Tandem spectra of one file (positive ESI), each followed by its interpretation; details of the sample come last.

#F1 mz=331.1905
107.086 (18) [C8H11+]
119.086 (16) [C9H11+]
157.101 (16) [C12H13+ (loss of C8H14O4)]
257.950 (44)
271.170 (20) [C18H23O2+ (loss of C2H4O2)]
285.185 (32) [C19H25O2+ (loss of CH2O2)]
295.169 (17) [C20H23O2+ (loss of 2 H2O)]
313.144 (18)
313.180 (46) [C20H25O3+ (loss of H2O)]
331.190 (100) [precursor]
Annotation: The ion is C20H27O4+. Eluted at 8.8 min.

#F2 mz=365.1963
107.086 (56) [C8H11+]
119.086 (73) [C9H11+]
121.101 (52) [C9H13+]
123.080 (80) [C8H11O+]
159.117 (61) [C12H15+]
242.183 (56)
248.977 (69)
287.165 (52) [C18H23O3+ (loss of C2H6O3)]
347.186 (57) [C20H27O5+ (loss of H2O)]
365.195 (100) [precursor]
Annotation: The ion is C20H29O6+. Eluted at 8.8 min.

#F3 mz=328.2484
81.070 (4)
95.085 (5)
99.080 (5)
123.080 (4) [C8H11O+]
140.107 (29) [C8H14NO+ (loss of C10H20O3)]
141.091 (5)
158.118 (100) [C8H16NO2+ (loss of C10H18O2)]
176.128 (47) [C8H18NO3+ (loss of C10H16O)]
310.238 (12) [C18H32NO3+ (loss of H2O)]
328.248 (34) [precursor]
Annotation: [M+H]+ of C18H33NO4; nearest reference CC(C)CC1NC(=O)CCCCCCCC(C)OC(=O)CC1O, or a close isomer. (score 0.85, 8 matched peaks). Eluted at 8.9 min.

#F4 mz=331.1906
83.086 (26) [C6H11+]
97.101 (43) [C7H13+]
107.086 (17) [C8H11+]
109.101 (16) [C8H13+]
111.081 (16) [C7H11O+]
125.096 (66) [C8H13O+]
175.097 (30) [C8H15O4+ (loss of C12H12)]
189.112 (100) [C9H17O4+ (loss of C11H10)]
313.180 (22) [C20H25O3+ (loss of H2O)]
331.190 (56) [precursor]
Annotation: The ion is C20H27O4+. Eluted at 8.9 min.

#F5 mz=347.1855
107.086 (25) [C8H11+]
145.101 (24) [C11H13+]
157.101 (23) [C12H13+ (loss of C8H14O5)]
159.081 (23) [C11H11O+ (loss of C9H16O4)]
159.117 (28) [C12H15+ (loss of C8H12O5)]
171.117 (24) [C13H15+ (loss of C7H12O5)]
283.169 (26) [C19H23O2+ (loss of CH2O2 + H2O)]
301.180 (37) [C19H25O3+ (loss of CH2O2)]
329.175 (47) [C20H25O4+ (loss of H2O)]
347.184 (100) [precursor]
Annotation: The ion is C20H27O5+. Eluted at 8.9 min.

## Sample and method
Source given for the study: environmental samples
MS platform: Q Exactive
Preparation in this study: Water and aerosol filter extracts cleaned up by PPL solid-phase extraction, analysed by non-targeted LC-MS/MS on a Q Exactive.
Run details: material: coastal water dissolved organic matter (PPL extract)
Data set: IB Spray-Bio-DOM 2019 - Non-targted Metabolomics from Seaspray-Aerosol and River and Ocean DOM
